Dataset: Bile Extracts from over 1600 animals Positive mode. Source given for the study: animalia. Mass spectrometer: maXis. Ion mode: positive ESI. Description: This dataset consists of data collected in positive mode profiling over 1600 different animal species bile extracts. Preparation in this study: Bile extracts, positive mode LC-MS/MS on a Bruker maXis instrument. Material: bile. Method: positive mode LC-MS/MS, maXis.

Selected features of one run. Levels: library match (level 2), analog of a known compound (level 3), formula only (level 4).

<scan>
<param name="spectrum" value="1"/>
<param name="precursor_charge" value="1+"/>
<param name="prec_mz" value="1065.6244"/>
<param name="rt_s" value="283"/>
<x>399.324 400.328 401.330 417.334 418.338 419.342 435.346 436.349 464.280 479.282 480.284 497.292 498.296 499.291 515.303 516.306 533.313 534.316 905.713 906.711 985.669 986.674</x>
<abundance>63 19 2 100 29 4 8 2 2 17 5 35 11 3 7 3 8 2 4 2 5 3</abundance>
<ion>"C27H43O2+" "" "" "C27H45O3+" "" "" "" "" "" "" "" "" "" "" "" "" "" "" "" "" "C54H97O13S+ (loss of SO3)" ""</ion>
</scan>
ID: Composition C54H97O16S2+; not identified further. Class: Steroids and steroid derivatives.
Candidates for C27H48O8S [2M+H]+, with the chance of each: 5b-Cyprinol sulfate, CC(CCCC(CO)COS(=O)(=O)O)C1CCC2C3C(O)CC4CC(O)CCC4(C)C3CC(O)C12C 24%; CC(CCCC(CO)COS(=O)(=O)O)C1CCC2C3C(O)CC4CC(O)CCC4(C)C3C(O)CC12C 7%; CC(CCCC(C)(O)COS(=O)(=O)O)C1CCC2C3C(O)CC4CC(O)CCC4(C)C3CC(O)C12C 3%; other 66%

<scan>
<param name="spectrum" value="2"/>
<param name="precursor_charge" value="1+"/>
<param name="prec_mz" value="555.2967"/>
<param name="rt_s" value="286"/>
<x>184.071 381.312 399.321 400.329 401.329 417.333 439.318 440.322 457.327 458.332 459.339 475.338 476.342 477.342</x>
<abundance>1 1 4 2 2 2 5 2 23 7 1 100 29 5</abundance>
<ion>"" "" "" "" "" "" "C24H48NaO3S+" "" "C27H46NaO4+ (loss of H2O4S)" "" "" "C27H48NaO5+ (loss of SO3)" "" ""</ion>
</scan>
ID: Composition C27H48NaO8S+; not identified further. Class: Steroids and steroid derivatives.

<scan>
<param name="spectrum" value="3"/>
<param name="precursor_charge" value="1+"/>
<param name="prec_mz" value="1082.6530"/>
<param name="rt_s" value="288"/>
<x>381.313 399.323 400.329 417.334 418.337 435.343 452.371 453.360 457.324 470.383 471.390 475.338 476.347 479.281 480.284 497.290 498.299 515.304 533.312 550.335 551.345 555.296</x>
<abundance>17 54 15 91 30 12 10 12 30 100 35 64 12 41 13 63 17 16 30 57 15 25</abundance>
<ion>"C27H41O+" "C27H43O2+" "" "C27H45O3+" "" "C27H47O4+" "C27H50NO4+" "" "" "" "" "" "" "" "" "" "" "" "" "" "" ""</ion>
</scan>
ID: Composition C54H100NO16S2+; not identified further. This ion alone may not settle the call.

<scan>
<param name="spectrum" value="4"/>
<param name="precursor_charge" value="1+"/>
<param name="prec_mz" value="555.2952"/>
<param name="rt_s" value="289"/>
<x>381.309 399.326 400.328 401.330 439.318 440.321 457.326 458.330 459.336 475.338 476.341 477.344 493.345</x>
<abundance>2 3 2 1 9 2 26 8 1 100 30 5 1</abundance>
<ion>"" "" "" "" "C24H48NaO3S+" "" "C27H46NaO4+ (loss of H2O4S)" "" "" "C27H48NaO5+ (loss of SO3)" "" "" ""</ion>
</scan>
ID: Composition C27H48NaO8S+; not identified further. Class: Steroids and steroid derivatives.

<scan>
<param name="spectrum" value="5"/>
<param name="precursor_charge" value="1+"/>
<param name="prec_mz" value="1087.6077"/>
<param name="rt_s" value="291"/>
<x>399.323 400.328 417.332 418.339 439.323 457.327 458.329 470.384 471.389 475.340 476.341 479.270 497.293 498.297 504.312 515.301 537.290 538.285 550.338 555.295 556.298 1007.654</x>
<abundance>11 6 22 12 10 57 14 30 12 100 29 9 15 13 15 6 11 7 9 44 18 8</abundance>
<ion>"" "" "" "" "" "" "" "" "" "" "" "" "" "" "" "" "" "" "" "" "" "C54H96NaO13S+ (loss of SO3)"</ion>
</scan>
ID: Composition C54H96NaO16S2+; not identified further. Class: Steroids and steroid derivatives.

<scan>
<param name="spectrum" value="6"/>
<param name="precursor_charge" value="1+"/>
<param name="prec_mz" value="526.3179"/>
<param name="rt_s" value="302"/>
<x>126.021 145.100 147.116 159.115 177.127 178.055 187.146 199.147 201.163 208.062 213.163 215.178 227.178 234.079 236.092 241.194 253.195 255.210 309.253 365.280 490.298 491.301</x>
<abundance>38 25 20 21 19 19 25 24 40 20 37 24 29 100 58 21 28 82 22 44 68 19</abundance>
<ion>"C2H8NO3S+" "C11H13+" "C11H15+" "C12H15+" "C12H17O+" "" "" "C15H19+" "C15H21+" "C7H14NO4S+" "C16H21+" "C16H23+" "C17H23+" "C9H16NO4S+" "C12H14NO4+" "C18H25+" "C19H25+" "C19H27+" "" "C26H37O+" "C28H44NO4S+ (loss of 2 H2O)" ""</ion>
</scan>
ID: Composition C28H48NO6S+; not identified further. Class: Steroids and steroid derivatives.

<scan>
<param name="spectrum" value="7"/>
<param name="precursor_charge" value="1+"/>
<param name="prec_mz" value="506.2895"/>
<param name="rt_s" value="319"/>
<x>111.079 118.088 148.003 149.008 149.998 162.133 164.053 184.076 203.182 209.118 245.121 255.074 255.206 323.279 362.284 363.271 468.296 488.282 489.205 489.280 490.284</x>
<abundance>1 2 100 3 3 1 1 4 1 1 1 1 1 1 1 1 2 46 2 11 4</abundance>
<ion>"" "" "" "" "" "" "" "" "" "" "" "" "" "" "" "" "" "C26H43NNaO4S+ (loss of H2O)" "" "" ""</ion>
</scan>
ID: Neutral formula C26H45NO5S ([M+Na]+); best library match Taurolithocholic acid, SMILES CC(CCC(=O)NCCS(=O)(=O)O)C1CCC2C3CCC4CC(O)CCC4(C)C3CCC12C. Alternative with the same formula: CC(CCC(=O)NCCS(=O)(=O)O)C1CCC2C3CCC4CCCCC4(C)C3CC(O)C12C.

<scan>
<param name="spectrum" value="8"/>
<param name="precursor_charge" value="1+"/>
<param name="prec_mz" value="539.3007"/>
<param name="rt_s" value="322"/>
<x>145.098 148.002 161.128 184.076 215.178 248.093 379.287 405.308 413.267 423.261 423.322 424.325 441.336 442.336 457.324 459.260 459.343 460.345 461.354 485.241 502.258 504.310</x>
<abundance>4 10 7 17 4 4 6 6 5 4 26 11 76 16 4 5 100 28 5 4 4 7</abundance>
<ion>"" "" "" "" "" "" "" "" "" "" "C24H48NaO2S+" "" "C27H46NaO3+ (loss of H2O4S)" "" "C27H46NaO4+ (loss of H2O3S)" "" "C27H48NaO4+ (loss of SO3)" "" "" "" "" ""</ion>
</scan>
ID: Ion C27H48NaO7S+, likely [M+Na]+ of C27H48O7S; structure open.
Candidates for C27H48O7S [M+Na]+, with the chance of each: CC(C)C(CCC(C)C1CC(O)C2C3CC(O)C4CC(O)CCC4(C)C3CCC12C)OS(=O)(=O)O 7%; CC(C)C(CCC(C)C1CCC2C3C(O)CC4CC(O)CCC4(C)C3CC(O)C12C)OS(=O)(=O)O (in silico) 3%; other 90%

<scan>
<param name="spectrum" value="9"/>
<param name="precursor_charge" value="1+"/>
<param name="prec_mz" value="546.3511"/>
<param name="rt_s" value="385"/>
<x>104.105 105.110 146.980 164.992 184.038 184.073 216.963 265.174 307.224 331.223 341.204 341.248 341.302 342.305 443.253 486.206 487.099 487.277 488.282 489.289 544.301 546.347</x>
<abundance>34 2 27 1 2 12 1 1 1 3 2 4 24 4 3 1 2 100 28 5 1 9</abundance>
<ion>"C5H14NO+" "" "C2H5NaO4P+" "" "" "" "" "" "" "" "" "" "C21H41O3+" "" "C21H41NaO6P+" "" "" "C23H45NaO7P+ (loss of C3H9N)" "" "" "" "C26H54NNaO7P+ precursor"</ion>
</scan>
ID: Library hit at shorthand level: LPC 18:0 | C26H54NO7P | [M+Na]+.

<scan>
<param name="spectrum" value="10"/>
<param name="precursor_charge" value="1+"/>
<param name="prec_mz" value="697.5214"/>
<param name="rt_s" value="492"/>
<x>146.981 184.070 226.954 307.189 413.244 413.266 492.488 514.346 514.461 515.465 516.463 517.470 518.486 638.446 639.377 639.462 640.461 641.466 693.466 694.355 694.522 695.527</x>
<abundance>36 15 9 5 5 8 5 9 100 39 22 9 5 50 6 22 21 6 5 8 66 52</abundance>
<ion>"" "" "" "" "C20H39NaO5P+" "" "" "" "" "" "" "" "" "C34H66NNaO6P+ (loss of C3H9N)" "" "" "C34H68NNaO6P+ (loss of C3H7N)" "" "" "" "" ""</ion>
</scan>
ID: [M+Na]+ of SM 32:1;O2, C37H75N2O6P.

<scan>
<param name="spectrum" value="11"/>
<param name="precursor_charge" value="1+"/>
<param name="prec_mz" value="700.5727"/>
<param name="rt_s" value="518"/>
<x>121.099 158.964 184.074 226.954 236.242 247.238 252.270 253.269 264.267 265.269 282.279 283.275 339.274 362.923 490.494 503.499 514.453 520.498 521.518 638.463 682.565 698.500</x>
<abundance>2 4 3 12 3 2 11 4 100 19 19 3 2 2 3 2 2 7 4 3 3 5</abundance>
<ion>"" "" "" "" "" "" "C17H34N+" "" "C18H34N+" "" "C18H36NO+" "" "" "" "" "" "" "" "" "" "" ""</ion>
</scan>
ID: Fragments are those of a hexosylceramide. Mass fits HexCer 18:1;O2/16:0, C40H77NO8, as [M+H]+.
